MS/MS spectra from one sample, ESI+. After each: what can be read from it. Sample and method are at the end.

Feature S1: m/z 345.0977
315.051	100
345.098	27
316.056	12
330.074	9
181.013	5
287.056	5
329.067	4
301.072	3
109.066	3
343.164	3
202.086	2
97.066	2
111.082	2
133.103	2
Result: Likely formula C18H16O7 ([M+H]+, ion C18H17O7+). Likely class: Flavonoids. Observed at 4.5 min.
Peak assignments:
m/z 181.013 C8H5O5+
m/z 287.056 C15H11O6+
m/z 315.051 C16H11O7+
m/z 329.067 C17H13O7+
m/z 345.098 precursor

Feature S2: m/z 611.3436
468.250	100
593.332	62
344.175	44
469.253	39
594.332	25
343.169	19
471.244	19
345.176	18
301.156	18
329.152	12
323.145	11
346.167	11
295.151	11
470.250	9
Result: Likely formula C33H46N4O7 ([M+H]+, ion C33H47N4O7+). Likely class: Tetrapyrroles and derivatives. Observed at 4.5 min.
Possible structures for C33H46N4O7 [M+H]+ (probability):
0.06 CCC1C(C=C2NC(Cc3[nH]c(CC4NC(=O)C(C(C)O)=C4C)c(C)c3CCC(=O)O)=C(CCC(=O)O)C2C)NC(=O)C1C
0.06 CC=C1C(O)NC(Cc2[nH]c(C=c3[nH]c(=C(O)C4NC(=O)C(C)C4CC)c(C)c3CCC(=O)O)c(CCC(=O)O)c2C)C1C
0.88 none of these
Peak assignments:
m/z 301.156 C17H21N2O3+
m/z 323.145 C24H19O+
m/z 346.167 C19H24NO5+
m/z 468.250 C26H34N3O5+
m/z 593.332 C33H45N4O6+

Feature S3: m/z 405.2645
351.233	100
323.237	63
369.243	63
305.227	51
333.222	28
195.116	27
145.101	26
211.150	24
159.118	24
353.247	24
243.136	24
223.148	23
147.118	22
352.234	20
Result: Tentative: 3a-7,12-diketo-cholanic-acid (C24H36O5, [M+H]+), CC(CCC(=O)O)C1CCC2C3C(=O)CC4CC(O)CCC4(C)C3CC(=O)C12C, or a close isomer. Observed at 5.2 min.
Peak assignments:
m/z 145.101 C11H13+
m/z 147.118 C11H15+
m/z 159.118 C12H15+
m/z 195.116 C15H15+
m/z 211.150 C16H19+
m/z 305.227 C23H29+
m/z 323.237 C23H31O+
m/z 333.222 C24H29O+
m/z 351.233 C24H31O2+
m/z 369.243 C24H33O3+

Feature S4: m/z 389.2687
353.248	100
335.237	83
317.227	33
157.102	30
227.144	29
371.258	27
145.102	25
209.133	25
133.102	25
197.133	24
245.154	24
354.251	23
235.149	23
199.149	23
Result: The ion is C24H37O4+. Likely class: Steroids and steroid derivatives. Possibly formed in the source. Observed at 5.4 min.
Peak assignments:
m/z 133.102 C10H13+
m/z 145.102 C11H13+
m/z 157.102 C12H13+
m/z 197.133 C15H17+
m/z 199.149 C15H19+
m/z 209.133 C16H17+
m/z 227.144 C16H19O+
m/z 245.154 C16H21O2+
m/z 317.227 C24H29+
m/z 335.237 C24H31O+
m/z 353.248 C24H33O2+
m/z 371.258 C24H35O3+

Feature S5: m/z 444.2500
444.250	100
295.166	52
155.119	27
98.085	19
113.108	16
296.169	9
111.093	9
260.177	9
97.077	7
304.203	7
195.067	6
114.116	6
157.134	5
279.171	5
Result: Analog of Ranolazine (COc1ccccc1OCC(O)CN1CCN(CC(=O)Nc2c(C)cccc2C)CC1); mass difference +15.9949, +O. Ion C24H34N3O5+, neutral C24H33N3O5. Treat the relationship as a lead only. Observed at 3.9 min.
Peak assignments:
m/z 97.077 C5H9N2+
m/z 111.093 C6H11N2+
m/z 113.108 C6H13N2+
m/z 155.119 C8H15N2O+
m/z 195.067 C10H11O4+
m/z 260.177 C15H22N3O+
m/z 279.171 C15H23N2O3+
m/z 295.166 C15H23N2O4+
m/z 304.203 C17H26N3O2+
m/z 444.250 precursor

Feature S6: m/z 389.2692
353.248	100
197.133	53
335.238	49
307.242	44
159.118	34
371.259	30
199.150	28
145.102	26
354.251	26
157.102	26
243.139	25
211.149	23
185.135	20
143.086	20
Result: The ion is C24H37O4+. Likely class: Steroids and steroid derivatives. Observed at 4.9 min.
Peak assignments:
m/z 143.086 C11H11+
m/z 145.102 C11H13+
m/z 157.102 C12H13+
m/z 159.118 C12H15+
m/z 185.135 C14H17+
m/z 197.133 C15H17+
m/z 199.150 C15H19+
m/z 211.149 C16H19+
m/z 243.139 C16H19O2+
m/z 307.242 C23H31+
m/z 335.238 C24H31O+
m/z 353.248 C24H33O2+
m/z 371.259 C24H35O3+

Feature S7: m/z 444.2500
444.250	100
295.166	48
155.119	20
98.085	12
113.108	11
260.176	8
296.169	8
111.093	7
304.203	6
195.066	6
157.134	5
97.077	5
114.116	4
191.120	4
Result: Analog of Ranolazine (COc1ccccc1OCC(O)CN1CCN(CC(=O)Nc2c(C)cccc2C)CC1); mass difference +15.9949, +O. Formula C24H33N3O5, [M+H]+. The formula is firmer than the structure. Observed at 3.9 min.
Peak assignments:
m/z 97.077 C5H9N2+
m/z 111.093 C6H11N2+
m/z 113.108 C6H13N2+
m/z 155.119 C8H15N2O+
m/z 191.120 C11H15N2O+
m/z 195.066 C10H11O4+
m/z 260.176 C15H22N3O+
m/z 295.166 C15H23N2O4+
m/z 304.203 C17H26N3O2+
m/z 444.250 precursor

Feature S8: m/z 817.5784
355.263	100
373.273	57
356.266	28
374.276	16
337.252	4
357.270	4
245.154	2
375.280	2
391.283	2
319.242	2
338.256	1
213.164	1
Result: Best ion formula, uncertain: C48H81O10+. Observed at 5.7 min.
Peak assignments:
m/z 337.252 C24H33O+
m/z 355.263 C24H35O2+
m/z 373.273 C24H37O3+

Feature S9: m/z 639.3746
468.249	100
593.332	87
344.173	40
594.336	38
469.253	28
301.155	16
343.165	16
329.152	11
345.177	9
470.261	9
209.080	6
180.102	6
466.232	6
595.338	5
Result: Likely formula C35H50N4O7 ([M+H]+, ion C35H51N4O7+). Likely class: Tetrapyrroles and derivatives. Observed at 4.8 min.
Peak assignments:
m/z 180.102 C10H14NO2+
m/z 301.155 C17H21N2O3+
m/z 344.173 C16H26NO7+
m/z 466.232 C26H32N3O5+
m/z 468.249 C26H34N3O5+
m/z 593.332 C33H45N4O6+

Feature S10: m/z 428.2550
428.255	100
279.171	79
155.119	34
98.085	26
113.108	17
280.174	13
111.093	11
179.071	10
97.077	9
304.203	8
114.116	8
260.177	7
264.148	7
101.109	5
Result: [M+H]+, C24H33N3O4, COc1ccccc1OCC(O)CN1CCN(CC(=O)Nc2c(C)cccc2C)CC1, Ranolazine [level 2]. (Benzenoids > Phenol ethers). Observed at 4.5 min.
Peak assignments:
m/z 97.077 C5H9N2+
m/z 101.109 C5H13N2+
m/z 111.093 C6H11N2+
m/z 113.108 C6H13N2+
m/z 155.119 C8H15N2O+
m/z 179.071 C10H11O3+
m/z 260.177 C15H22N3O+ from *CN1CCN(CC(=O)Nc2c(C)cccc2C)CC1
m/z 279.171 C15H23N2O3+ from *CN1CCN(CC(O)COc2ccccc2OC)CC1
m/z 304.203 C17H26N3O2+ from *CC(O)CN1CCN(CC(=O)Nc2c(C)cccc2C)CC1
m/z 428.255 precursor

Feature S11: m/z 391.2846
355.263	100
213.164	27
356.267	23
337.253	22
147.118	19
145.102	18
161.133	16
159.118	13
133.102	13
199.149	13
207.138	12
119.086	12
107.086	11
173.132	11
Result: Neutral formula C24H40O5 ([M+H-H2O]+); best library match cholic acid, SMILES CC(CCC(=O)O)C1CCC2C3C(O)CC4CC(O)CCC4(C)C3CC(O)C12C. Alternative with the same formula: Muricholic acid (CC(CCC(=O)O)C1CCC2C3C(O)C(O)C4CC(O)CCC4(C)C3CCC12C). Observed at 5.1 min.
Peak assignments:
m/z 107.086 C8H11+
m/z 119.086 C9H11+
m/z 133.102 C10H13+
m/z 145.102 C11H13+
m/z 147.118 C11H15+
m/z 159.118 C12H15+
m/z 161.133 C12H17+
m/z 173.132 C13H17+
m/z 199.149 C15H19+
m/z 207.138 C13H19O2+
m/z 213.164 C16H21+
m/z 337.253 C24H33O+
m/z 355.263 C24H35O2+

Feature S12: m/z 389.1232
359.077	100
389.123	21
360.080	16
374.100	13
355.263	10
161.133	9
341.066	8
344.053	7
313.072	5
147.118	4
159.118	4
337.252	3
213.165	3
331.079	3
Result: Likely formula C20H20O8 ([M+H]+, ion C20H21O8+). Likely class: Flavonoids. Observed at 5.3 min.
Peak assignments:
m/z 147.118 C11H15+
m/z 161.133 C12H17+
m/z 313.072 C17H13O6+
m/z 341.066 C18H13O7+
m/z 359.077 C18H15O8+
m/z 389.123 precursor

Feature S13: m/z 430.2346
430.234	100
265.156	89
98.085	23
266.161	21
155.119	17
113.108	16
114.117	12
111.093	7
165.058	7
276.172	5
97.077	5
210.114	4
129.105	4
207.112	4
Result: Likely formula C23H31N3O5 ([M+H]+, ion C23H32N3O5+). Observed at 3.6 min.
Peak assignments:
m/z 97.077 C5H9N2+
m/z 111.093 C6H11N2+
m/z 113.108 C6H13N2+
m/z 155.119 C8H15N2O+
m/z 210.114 C11H16NO3+
m/z 265.156 C14H21N2O3+
m/z 276.172 C15H22N3O2+
m/z 430.234 precursor

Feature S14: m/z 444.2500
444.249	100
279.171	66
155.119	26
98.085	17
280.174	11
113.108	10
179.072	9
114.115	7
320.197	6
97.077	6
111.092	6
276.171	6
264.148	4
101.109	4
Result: The ion is C24H34N3O5+. Observed at 3.9 min.
Peak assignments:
m/z 97.077 C5H9N2+
m/z 101.109 C5H13N2+
m/z 111.092 C6H11N2+
m/z 113.108 C6H13N2+
m/z 155.119 C8H15N2O+
m/z 179.072 C10H11O3+
m/z 276.171 C15H22N3O2+
m/z 279.171 C15H23N2O3+
m/z 320.197 C17H26N3O3+
m/z 444.249 precursor

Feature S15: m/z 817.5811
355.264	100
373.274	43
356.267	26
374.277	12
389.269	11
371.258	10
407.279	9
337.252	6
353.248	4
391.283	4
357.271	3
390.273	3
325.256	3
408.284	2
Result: The ion is C48H81O10+. Likely class: Steroids and steroid derivatives. Observed at 5.1 min.
Possible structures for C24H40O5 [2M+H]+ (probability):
0.30 cholic acid, CC(CCC(=O)O)C1CCC2C3C(O)CC4CC(O)CCC4(C)C3CC(O)C12C
0.70 none of these
Peak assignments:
m/z 337.252 C24H33O+
m/z 353.248 C24H33O2+
m/z 355.264 C24H35O2+
m/z 371.258 C24H35O3+
m/z 373.274 C24H37O3+
m/z 389.269 C24H37O4+
m/z 391.283 C24H39O4+
m/z 407.279 C24H39O5+

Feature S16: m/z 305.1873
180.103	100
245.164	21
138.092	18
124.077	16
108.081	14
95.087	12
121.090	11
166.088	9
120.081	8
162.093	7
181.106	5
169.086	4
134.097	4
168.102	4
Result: The ion is C17H25N2O3+. Observed at 4.2 min.
Peak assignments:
m/z 95.087 C7H11+
m/z 108.081 C7H10N+
m/z 120.081 C8H10N+
m/z 124.077 C7H10NO+
m/z 138.092 C8H12NO+
m/z 162.093 C10H12NO+
m/z 166.088 C9H12NO2+
m/z 169.086 C9H13O3+
m/z 180.103 C10H14NO2+
m/z 245.164 C15H21N2O+

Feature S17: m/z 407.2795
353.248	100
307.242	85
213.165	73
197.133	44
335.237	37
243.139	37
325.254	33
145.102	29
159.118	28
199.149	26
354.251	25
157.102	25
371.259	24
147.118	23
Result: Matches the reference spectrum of 3-alpha-7-beta-12-keto. Formula C24H38O5, ion [M+H]+, structure CC(CCC(=O)O)C1CCC2C3C(O)CC4CC(O)CCC4(C)C3CC(=O)C12C. Isomers are not excluded. Compound class: Lipids and lipid-like molecules > Steroids and steroid derivatives. Observed at 4.9 min.
Peak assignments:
m/z 145.102 C11H13+
m/z 147.118 C11H15+
m/z 157.102 C12H13+
m/z 159.118 C12H15+
m/z 197.133 C15H17+
m/z 199.149 C15H19+
m/z 213.165 C16H21+
m/z 307.242 C23H31+
m/z 325.254 C23H33O+
m/z 335.237 C24H31O+
m/z 353.248 C24H33O2+
m/z 371.259 C24H35O3+

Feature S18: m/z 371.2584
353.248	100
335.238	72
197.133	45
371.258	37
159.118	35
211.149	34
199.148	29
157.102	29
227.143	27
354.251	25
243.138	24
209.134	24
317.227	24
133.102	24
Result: The ion is C24H35O3+. Likely class: Steroids and steroid derivatives. Possibly formed in the source. Observed at 5.4 min.
Peak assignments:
m/z 133.102 C10H13+
m/z 157.102 C12H13+
m/z 159.118 C12H15+
m/z 197.133 C15H17+
m/z 199.148 C15H19+
m/z 209.134 C16H17+
m/z 211.149 C16H19+
m/z 227.143 C16H19O+
m/z 243.138 C16H19O2+
m/z 317.227 C24H29+
m/z 335.238 C24H31O+
m/z 353.248 C24H33O2+
m/z 371.258 precursor

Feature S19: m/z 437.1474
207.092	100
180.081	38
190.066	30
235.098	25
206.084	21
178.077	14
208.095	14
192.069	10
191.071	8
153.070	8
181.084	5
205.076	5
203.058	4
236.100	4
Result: [M+H]+, C22H21ClN6O2, C(c1ccc(-c2ccccc2-c2nn[nH]n2)cc1)n1c(CCCC)nc(Cl)c1C(=O)O, Losartan carboxylic acid [level 2] Regioisomers cannot be ruled out by MS2. (Benzenoids > Benzene and substituted derivatives). Observed at 5.6 min.
Peak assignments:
m/z 153.070 C12H9+
m/z 180.081 C13H10N+
m/z 190.066 C14H8N+

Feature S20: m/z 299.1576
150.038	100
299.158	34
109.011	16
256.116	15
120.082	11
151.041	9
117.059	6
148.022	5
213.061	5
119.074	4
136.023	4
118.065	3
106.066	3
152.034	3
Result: Putatively Vortioxetine (C18H22N2S, [M+H]+): Cc1ccc(Sc2ccccc2N2CCNCC2)c(C)c1. Belongs to Organoheterocyclic compounds > Diazinanes. Observed at 5.5 min.
Peak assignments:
m/z 106.066 C7H8N+
m/z 109.011 C6H5S+
m/z 118.065 C8H8N+
m/z 120.082 C8H10N+
m/z 136.023 C7H6NS+
m/z 148.022 C8H6NS+
m/z 150.038 C8H8NS+
m/z 256.116 C16H18NS+
m/z 299.158 precursor

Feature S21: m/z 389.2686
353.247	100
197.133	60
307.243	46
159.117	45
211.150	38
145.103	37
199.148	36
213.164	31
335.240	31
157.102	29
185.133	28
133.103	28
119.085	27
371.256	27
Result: The ion is C24H37O4+. Likely class: Steroids and steroid derivatives. Observed at 4.9 min.
Peak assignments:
m/z 119.085 C9H11+
m/z 133.103 C10H13+
m/z 145.103 C11H13+
m/z 157.102 C12H13+
m/z 159.117 C12H15+
m/z 185.133 C14H17+
m/z 197.133 C15H17+
m/z 199.148 C15H19+
m/z 211.150 C16H19+
m/z 213.164 C16H21+
m/z 307.243 C23H31+
m/z 335.240 C24H31O+
m/z 353.247 C24H33O2+

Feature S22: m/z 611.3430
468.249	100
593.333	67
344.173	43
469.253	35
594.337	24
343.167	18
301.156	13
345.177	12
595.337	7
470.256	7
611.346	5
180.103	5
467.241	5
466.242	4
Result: Likely formula C33H46N4O7 ([M+H]+, ion C33H47N4O7+). Likely class: Tetrapyrroles and derivatives. Observed at 4.5 min.
Possible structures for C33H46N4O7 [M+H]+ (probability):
0.06 CCC1C(C=C2NC(Cc3[nH]c(CC4NC(=O)C(C(C)O)=C4C)c(C)c3CCC(=O)O)=C(CCC(=O)O)C2C)NC(=O)C1C
0.06 CC=C1C(O)NC(Cc2[nH]c(C=c3[nH]c(=C(O)C4NC(=O)C(C)C4CC)c(C)c3CCC(=O)O)c(CCC(=O)O)c2C)C1C
0.88 none of these
Peak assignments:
m/z 180.103 C10H14NO2+
m/z 301.156 C17H21N2O3+
m/z 343.167 C19H23N2O4+
m/z 344.173 C16H26NO7+
m/z 466.242 C31H32NO3+
m/z 467.241 C28H35O6+
m/z 468.249 C26H34N3O5+
m/z 593.333 C33H45N4O6+
m/z 611.346 precursor

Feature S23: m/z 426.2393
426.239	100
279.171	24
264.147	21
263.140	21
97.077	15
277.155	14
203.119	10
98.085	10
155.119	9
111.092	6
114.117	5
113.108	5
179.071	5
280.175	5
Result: Likely formula C24H31N3O4 ([M+H]+, ion C24H32N3O4+). Observed at 4.0 min.
Peak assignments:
m/z 97.077 C5H9N2+
m/z 111.092 C6H11N2+
m/z 113.108 C6H13N2+
m/z 155.119 C8H15N2O+
m/z 179.071 C10H11O3+
m/z 203.119 C12H15N2O+
m/z 263.140 C14H19N2O3+
m/z 277.155 C15H21N2O3+
m/z 279.171 C15H23N2O3+
m/z 426.239 precursor

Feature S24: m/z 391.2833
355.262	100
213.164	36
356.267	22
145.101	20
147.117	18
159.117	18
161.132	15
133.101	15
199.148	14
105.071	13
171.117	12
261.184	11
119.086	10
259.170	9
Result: [M+H-H2O]+ of cholic acid (C24H40O5); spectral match. CC(CCC(=O)O)C1CCC2C3C(O)CC4CC(O)CCC4(C)C3CC(O)C12C Alternative with the same formula: CC(CCC(=O)O)C1CCC2(O)C3C(O)CC4CC(O)CCC4(C)C3CCC12C. Observed at 5.7 min.
Peak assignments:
m/z 105.071 C8H9+
m/z 119.086 C9H11+
m/z 133.101 C10H13+
m/z 145.101 C11H13+
m/z 147.117 C11H15+
m/z 159.117 C12H15+
m/z 161.132 C12H17+
m/z 171.117 C13H15+
m/z 199.148 C15H19+
m/z 213.164 C16H21+
m/z 259.170 C17H23O2+
m/z 261.184 C17H25O2+
m/z 355.262 C24H35O2+

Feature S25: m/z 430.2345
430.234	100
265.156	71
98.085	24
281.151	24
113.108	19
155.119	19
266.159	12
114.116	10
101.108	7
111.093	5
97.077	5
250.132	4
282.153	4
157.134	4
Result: Likely formula C23H31N3O5 ([M+H]+, ion C23H32N3O5+). Observed at 3.7 min.
Peak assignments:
m/z 97.077 C5H9N2+
m/z 101.108 C5H13N2+
m/z 111.093 C6H11N2+
m/z 113.108 C6H13N2+
m/z 155.119 C8H15N2O+
m/z 157.134 C8H17N2O+
m/z 265.156 C14H21N2O3+
m/z 281.151 C14H21N2O4+
m/z 430.234 precursor

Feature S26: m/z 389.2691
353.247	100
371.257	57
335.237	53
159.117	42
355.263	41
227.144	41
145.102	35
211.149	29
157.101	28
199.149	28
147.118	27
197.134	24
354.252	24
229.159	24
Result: The ion is C24H37O4+. Likely class: Steroids and steroid derivatives. Observed at 5.1 min.
Peak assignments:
m/z 145.102 C11H13+
m/z 147.118 C11H15+
m/z 157.101 C12H13+
m/z 159.117 C12H15+
m/z 197.134 C15H17+
m/z 199.149 C15H19+
m/z 211.149 C16H19+
m/z 227.144 C16H19O+
m/z 229.159 C16H21O+
m/z 335.237 C24H31O+
m/z 353.247 C24H33O2+
m/z 371.257 C24H35O3+

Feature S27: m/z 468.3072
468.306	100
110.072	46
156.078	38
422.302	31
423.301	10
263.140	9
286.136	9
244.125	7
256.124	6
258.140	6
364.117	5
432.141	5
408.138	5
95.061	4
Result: Likely formula C24H41N3O6 ([M+H]+, ion C24H42N3O6+). Observed at 4.6 min.
Peak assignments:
m/z 95.061 C5H7N2+
m/z 110.072 C5H8N3+
m/z 156.078 C6H10N3O2+
m/z 263.140 C14H19N2O3+
m/z 422.302 C23H40N3O4+
m/z 468.306 precursor

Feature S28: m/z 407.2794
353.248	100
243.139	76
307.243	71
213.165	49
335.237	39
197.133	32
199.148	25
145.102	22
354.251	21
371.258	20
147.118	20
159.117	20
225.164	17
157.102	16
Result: Level 2: 3-alpha-7-beta-12-keto | C24H38O5 | [M+H]+ | CC(CCC(=O)O)C1CCC2C3C(O)CC4CC(O)CCC4(C)C3CC(=O)C12C No standard was run, so an isomer is possible. Belongs to Lipids and lipid-like molecules / Steroids and steroid derivatives. Observed at 5.4 min.
Peak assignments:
m/z 145.102 C11H13+
m/z 147.118 C11H15+
m/z 157.102 C12H13+
m/z 159.117 C12H15+
m/z 197.133 C15H17+
m/z 199.148 C15H19+
m/z 213.165 C16H21+
m/z 307.243 C23H31+
m/z 335.237 C24H31O+
m/z 353.248 C24H33O2+
m/z 371.258 C24H35O3+

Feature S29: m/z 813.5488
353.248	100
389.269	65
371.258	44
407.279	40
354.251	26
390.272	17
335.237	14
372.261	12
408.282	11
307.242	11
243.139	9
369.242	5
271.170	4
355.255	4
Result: The ion is C48H77O10+. Likely class: Steroids and steroid derivatives. Observed at 5.4 min.
Peak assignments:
m/z 243.139 C16H19O2+
m/z 307.242 C23H31+
m/z 335.237 C24H31O+
m/z 353.248 C24H33O2+
m/z 369.242 C24H33O3+
m/z 371.258 C24H35O3+
m/z 389.269 C24H37O4+
m/z 407.279 C24H39O5+

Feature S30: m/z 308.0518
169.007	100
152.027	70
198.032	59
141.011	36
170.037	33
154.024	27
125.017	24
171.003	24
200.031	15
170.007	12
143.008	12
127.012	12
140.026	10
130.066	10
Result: C15H14ClNO2S, [M+H]+: Clopidogrel carboxylic acid or an isomer (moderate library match). C1CN(C(C(=O)O)c2ccccc2Cl)Cc2ccsc21. Belongs to Carboxylic acids and derivatives. Observed at 3.9 min.
Peak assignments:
m/z 125.017 C7H6Cl+
m/z 140.026 C7H7ClN+
m/z 141.011 C7H6ClO+
m/z 152.027 C8H7ClN+
m/z 169.007 C8H6ClO2+
m/z 170.037 C8H9ClNO+
m/z 198.032 C9H9ClNO2+

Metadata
Organism listed for the study: Homo sapiens
MS platform: maXis
Study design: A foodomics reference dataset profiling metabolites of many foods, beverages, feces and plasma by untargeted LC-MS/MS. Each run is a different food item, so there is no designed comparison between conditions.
This injection: method: C18 RP-UHPLC, positive polarity, Bruker maXis Impact; extract: ethanol
Project: CIAO C18-LC-MS/MS Positive Polarity
Tags: fecal, plasma, food
